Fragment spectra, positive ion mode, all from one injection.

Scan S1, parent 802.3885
dominant (above 60% of base peak) at m/z 529.2767.
major (25-60%) at m/z 246.1434, 256.1444 [C15H18N3O+], 284.1393 [C16H18N3O2+], 412.1986, 530.2798.
minor (5-25%) at m/z 125.0715 [C6H9N2O+], 228.1330, 229.1191, 274.1178, 285.1437, 301.1653, 315.1445, 371.1690, 413.1980, 415.1986, 432.2225, 802.3896 [C40H52N9O9+ precursor].
Annotation?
Ion C40H52N9O9+, likely [M+H]+ of C40H51N9O9; structure open. (p = 0.93). RT = 318 s.
Ranked candidates for C40H51N9O9 [M+H]+: CC(C)C(NC(=O)C(CCC(N)=O)NC(=O)C(Cc1c[nH]c2ccccc12)NC(=O)C1CCCN1C(=O)C(Cc1c[nH]c2ccccc12)NC(=O)C(N)CO)C(=O)O (in silico), p=0.18 | other, p=0.82

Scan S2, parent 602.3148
dominant (above 60% of base peak) at m/z 196.1445 [C10H18N3O+], 197.1287 [C10H17N2O2+], 214.1522, 225.1235 [C11H17N2O3+], 242.1481 [C9H18N6O2+•], 397.1708, 584.3059 [C25H42N7O9+].
major (25-60%) at m/z 127.0508 [C5H7N2O2+], 141.0649, 198.0865, 244.0945, 282.1409 [C8H20N5O6+], 351.1688, 369.1761, 396.1927 [C22H26N3O4+], 398.1696, 468.2080, 485.2333 [C20H33N6O8+].
Identity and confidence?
Ion C25H44N7O10+, likely [M+H]+ of C25H43N7O10; structure open. Likely class: Carboxylic acids and derivatives. (p = 0.94). RT = 175 s

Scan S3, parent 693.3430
dominant (above 60% of base peak) at m/z 279.1331, 298.1378.
major (25-60%) at m/z 187.1069, 215.0991 [C4H15N4O6+], 316.1494, 397.2089.
minor (5-25%) at m/z 157.1350, 173.1306, 182.0824 [C9H12NO3+], 183.1125 [C9H15N2O2+], 215.1343, 272.1240 [C11H18N3O5+], 280.1341, 299.1461, 317.1497, 378.2031 [C19H28N3O5+], 415.2112, 445.2318.
Identity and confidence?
Ion C32H49N6O11+, likely [M+H]+ of C32H48N6O11; structure open. Likely class: Polypeptides. (p = 0.95). RT = 231 s.
Ranked candidates for C32H48N6O11 [M+H]+: CC(C)C(NC(=O)C(N)CC(=O)O)C(=O)NC(C(=O)NC(C(=O)N1CCCC1C(=O)NC(Cc1ccc(O)cc1)C(=O)O)C(C)C)C(C)O (in silico), p=0.20 | other, p=0.80

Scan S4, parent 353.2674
dominant (above 60% of base peak) at m/z 165.1282 [C11H17O+].
major (25-60%) at m/z 109.0644 [C7H9O+], 209.1893 [C14H25O+], 289.2532 [C20H33O+], 317.2425, 335.2581 [C21H35O3+].
minor (5-25%) at m/z 95.0875, 97.0670, 119.0860 [C9H11+], 121.0659 [C8H9O+], 121.1034, 131.0864 [C10H11+], 139.1150, 149.0961 [C10H13O+], 149.1331 [C11H17+], 163.1489 [C12H19+], 177.1272 [C12H17O+], 243.1811.
Identity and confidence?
Best ion formula, uncertain: C21H37O4+. (p = 0.80). RT = 604 s.
Ranked candidates for C21H36O4 [M+H]+: CCCCCC(C)(O)C=CC1CCC(=O)C1CCCCCCC(=O)O, p=0.06 | CCC=CC(CC)CC(C)=CC1(CC)CC(CC)C(CC(=O)O)OO1, p=0.06 | other, p=0.88

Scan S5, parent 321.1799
dominant (above 60% of base peak) at m/z 136.0766 [C8H10NO+], 150.0914 [C9H12NO+].
major (25-60%) at m/z 108.0812 [C7H10N+], 168.1016 [C9H14NO2+], 178.0864 [C10H12NO2+], 196.0966 [C10H14NO3+].
minor (5-25%) at m/z 126.0919 [C7H12NO+], 137.0770, 148.0752 [C9H10NO+], 151.0939, 169.1040, 188.0694, 197.0988, 233.1657 [C14H21N2O+], 256.0960, 275.1753 [C16H23N2O2+], 285.1519, 303.1703 [C17H23N2O3+].
Best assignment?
Ion C17H25N2O4+, likely [M+H]+ of C17H24N2O4; structure open. (p = 0.87). RT = 304 s

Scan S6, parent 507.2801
dominant (above 60% of base peak) at m/z 120.0812 [C8H10N+], 229.1164, 279.1696 [C15H23N2O3+].
major (25-60%) at m/z 201.1216.
minor (5-25%) at m/z 102.0567, 129.1044, 132.1014 [C6H14NO2+], 136.0744 [C6H8N4+•], 196.1057, 202.1269, 231.1136 [C13H15N2O2+], 233.0943 [C15H11N3+•], 249.1257 [C16H15N3+•], 249.1613 [C14H21N2O2+], 261.0955 [C9H15N3O6+•], 277.1180 [C14H17N2O4+], 280.1718, 376.1869 [C19H26N3O5+].
Which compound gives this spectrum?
Ion C25H39N4O7+, likely [M+H]+ of C25H38N4O7; structure open. (p = 0.99). RT = 267 s.
Ranked candidates for C25H38N4O7 [M+H]+: CC(C)CC(NC(=O)C(Cc1ccccc1)NC(=O)C(CCC(=O)O)NC(=O)C(N)C(C)C)C(=O)O (in silico), p=0.08 | CCC(C)C(NC(=O)C(Cc1ccccc1)NC(=O)C(CCC(=O)O)NC(=O)C(N)C(C)C)C(=O)O (in silico), p=0.07 | other, p=0.85

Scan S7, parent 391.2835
dominant (above 60% of base peak) at m/z 149.0230 [C8H5O3+].
major (25-60%) at m/z 150.0259.
minor (5-25%) at m/z 103.0334, 105.0772, 109.1046, 136.9684, 143.0883, 153.9906, 158.8282, 169.0312, 170.9937, 173.1009, 173.1323 [C13H17+], 181.0489 [C9H9O4+], 185.0126, 189.1643 [C14H21+], 258.0797, 389.2503.
What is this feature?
Ion formula C24H39O4+; adduct and structure open. (p = 0.96). RT = 813 s

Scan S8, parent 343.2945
dominant (above 60% of base peak) at m/z 240.2318 [C15H30NO+].
minor (5-25%) at m/z 183.1757 [C12H23O+], 241.2347.
trace (below 5%) at m/z 95.0853 [C7H11+], 109.1004, 154.0302, 197.0056, 199.1451, 202.8855, 203.0582, 214.0546, 222.1150, 228.0403, 239.7310, 242.2370, 252.1209, 281.9107, 301.1380.
Best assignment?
Ion formula C19H39N2O3+; adduct and structure open. Likely class: Carboxylic acids and derivatives. (p = 1.00). RT = 422 s

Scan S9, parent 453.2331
dominant (above 60% of base peak) at m/z 120.0814 [C8H10N+].
major (25-60%) at m/z 161.0926 [C6H13N2O3+], 207.1129 [C11H15N2O2+], 265.1546 [C14H21N2O3+].
minor (5-25%) at m/z 116.0714 [C5H10NO2+], 121.0852, 129.1054, 132.1019 [C6H14NO2+], 136.0747 [C6H8N4+•], 143.0826 [C6H11N2O2+], 171.0756 [C7H11N2O3+], 189.0876 [C7H13N2O4+], 227.1045, 229.1542 [C11H21N2O3+], 235.1078 [C12H15N2O3+], 240.1351 [C11H18N3O3+], 284.1204, 318.1454 [C16H20N3O4+].
What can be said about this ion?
Ion C21H33N4O7+, likely [M+H]+ of C21H32N4O7; structure open. Likely class: Polypeptides. (p = 0.94). RT = 195 s.
Ranked candidates for C21H32N4O7 [M+H]+: CC(C)C(NC(=O)C(Cc1ccccc1)NC(=O)C(CO)NC(=O)C(N)C(C)O)C(=O)O (in silico), p=0.21 | other, p=0.79

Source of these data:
Organism or sample type: Homo sapiens
Mass spectrometer: maXis
Study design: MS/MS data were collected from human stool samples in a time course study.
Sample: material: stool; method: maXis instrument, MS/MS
Project: Human Stool Study from Human Stool
Keywords: Human, Time Course, Stool
